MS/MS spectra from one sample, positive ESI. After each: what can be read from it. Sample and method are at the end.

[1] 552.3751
- large (> 10 %): 183.1493 [C10H19N2O+], 211.1442 [C11H19N2O2+], 229.1548 [C11H21N2O3+], 324.2282 [C17H30N3O3+]
- small (≤ 10 %): 110.0713, 116.0707, 120.0808, 129.1024, 132.1019, 159.0919, 212.1479, 213.1235, 230.1585, 306.2177, 308.1969, 325.2312, 342.2390 [C17H32N3O4+], 421.2821, 439.2055, 439.2915, 440.2076, 552.3760 [C28H50N5O6+ precursor]
Which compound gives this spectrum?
C28H50N5O6+; most likely C28H49N5O6 as [M+H]+. No structure assigned. Class: Carboxylic acids and derivatives. (p = 0.97). It comes off at 3.8 min.
Structure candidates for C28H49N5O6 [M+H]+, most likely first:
- CC(C)CC(N)C(=O)N1CCCC1C(=O)NC(CC(C)C)C(=O)N1CCCC1C(=O)NC(CC(C)C)C(=O)O 33%
- CCC(C)C(N)C(=O)N1CCCC1C(=O)NC(C(=O)N1CCCC1C(=O)NC(C(=O)O)C(C)CC)C(C)CC (in silico) 10%
- other 57%

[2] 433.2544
- large (> 10 %): 182.1176 [C10H16NO2+], 189.0758 [C8H13O5+], 256.1544 [C13H22NO4+]
- small (≤ 10 %): 114.0550, 115.0390 [C5H7O3+], 132.1019, 171.0652, 183.1206, 190.0791, 210.1126, 228.1597, 257.1579, 274.1650 [C13H24NO5+], 284.1498, 295.2018 [C16H27N2O3+], 302.1599 [C14H24NO6+], 316.1182, 341.2071 [C17H29N2O5+ (loss of C3H8O3)]
Best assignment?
C20H37N2O8+; most likely C20H36N2O8 as [M+H]+. No structure assigned. Class: Carboxylic acids and derivatives. (p = 0.92). It comes off at 3.8 min.

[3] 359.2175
- large (> 10 %): 132.1019 [C6H14NO2+], 182.1176 [C10H16NO2+], 200.1281 [C10H18NO3+], 228.1231 [C11H18NO4+]
- small (≤ 10 %): 114.0550, 115.0390 [C5H7O3+], 183.1209, 201.1314, 229.1266, 245.1860, 341.2070
Identity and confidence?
C17H31N2O6+; most likely C17H30N2O6 as [M+H]+. No structure assigned. Class: Carboxylic acids and derivatives. (p = 1.00). It comes off at 3.9 min.

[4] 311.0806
- large (> 10 %): 156.0114 [C6H6NO2S+], 156.0768 [C6H10N3O2+], 245.1033 [C12H13N4O2+ (loss of H2O2S)], 311.0808 [C12H15N4O4S+ precursor]
- small (≤ 10 %): 108.0443 [C6H6NO+], 110.0601, 154.0610, 155.0689, 157.0150, 157.0800, 218.0230 [C6H8N3O4S+ (loss of C6H7N)], 230.0799, 236.0335, 246.1067
What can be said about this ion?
C12H14N4O4S, seen as [M+H]+. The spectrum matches Sulfadimethoxine, COc1cc(NS(=O)(=O)c2ccc(N)cc2)nc(OC)n1 (MSI level 2). No standard was run, so an isomer is possible. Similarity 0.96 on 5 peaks. It comes off at 3.9 min.

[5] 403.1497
- large (> 10 %): 166.0864 [C9H12NO2+], 210.0762 [C10H12NO4+], 359.1605 [C19H23N2O5+ (loss of CO2)]
- small (≤ 10 %): 120.0808, 132.1020, 167.0897, 175.0425, 194.0813, 200.1282 [C10H18NO3+], 211.0798, 212.1432, 215.1181, 228.1233 [C11H18NO4+], 243.1341, 244.1376, 261.1232, 272.0950, 289.1507, 313.1551, 357.1449 [C19H21N2O5+ (loss of CH2O2)], 360.1638, 360.1894, 385.1787, 403.1509 [C20H23N2O7+ precursor]
Best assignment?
C20H23N2O7+; most likely C20H22N2O7 as [M+H]+. No structure assigned. Class: Carboxylic acids and derivatives. (p = 0.87). It comes off at 3.9 min.

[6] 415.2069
- large (> 10 %): 115.0390 [C5H7O3+], 166.0864 [C9H12NO2+], 187.0602 [C8H11O5+], 210.0762 [C10H12NO4+], 211.0795, 256.1181 [C12H18NO5+], 270.1339 [C13H20NO5+], 284.1133 [C13H18NO6+], 323.1603 [C16H23N2O5+ (loss of C3H8O3)], 324.1636, 325.1760 [C16H25N2O5+ (loss of C3H6O3)], 326.1794, 369.1650 [C17H25N2O7+ (loss of C2H6O)]
- small (≤ 10 %): 116.0707 [C5H10NO2+], 120.0807, 132.1019, 138.0915, 182.1177 [C10H16NO2+], 184.0968 [C9H14NO3+], 188.0635, 194.0812, 212.0917 [C10H14NO4+], 229.1549 [C11H21N2O3+], 238.1076 [C12H16NO4+], 257.1216, 257.1491, 272.1494 [C13H22NO5+], 276.1234, 279.1705 [C15H23N2O3+], 285.1168, 324.1439, 351.1549, 351.1919, 369.2003, 370.1689, 398.1822
Best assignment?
C19H31N2O8+; most likely C19H30N2O8 as [M+H]+. No structure assigned. Class: Carboxylic acids and derivatives. (p = 0.93). It comes off at 3.9 min.

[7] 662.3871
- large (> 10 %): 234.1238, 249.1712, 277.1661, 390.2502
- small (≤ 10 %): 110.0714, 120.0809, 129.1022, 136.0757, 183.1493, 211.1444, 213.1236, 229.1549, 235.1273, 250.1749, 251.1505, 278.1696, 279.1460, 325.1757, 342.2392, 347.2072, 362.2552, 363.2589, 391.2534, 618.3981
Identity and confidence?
Unknown. It comes off at 3.9 min.

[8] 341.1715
- large (> 10 %): 208.1333 [C12H18NO2+], 295.1654 [C15H23N2O4+ (loss of CH2O2)], 341.1708 [C16H25N2O6+ precursor]
- small (≤ 10 %): 114.0550, 120.0809, 132.1020, 134.0600, 136.1122 [C9H14N+], 152.0707 [C8H10NO2+], 162.1279 [C11H16N+], 166.0865, 182.1176, 200.1281, 209.1367, 211.1445, 228.1232, 233.1286, 239.1028 [C11H15N2O4+], 249.1599, 250.1439, 251.1386, 253.1547, 266.1028, 277.1189, 277.1548, 296.1293, 296.1688, 297.1447 [C14H21N2O5+ (loss of C2H4O)], 323.1028
Which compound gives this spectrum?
C16H25N2O6+; most likely C16H24N2O6 as [M+H]+. No structure assigned. (p = 0.94). It comes off at 3.9 min.

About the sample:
Organism: Bacillus sp. YR335
Mass spectrometer: Q Exactive
Strain: Bacillus sp. YR335
Extract: methanol-water (1:1)
Method: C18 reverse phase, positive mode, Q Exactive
Material: culture supernatant
Medium: R2A
Project: Populus trees 153 microbial isolates
Keywords: Populus tree, Plant-microbiome
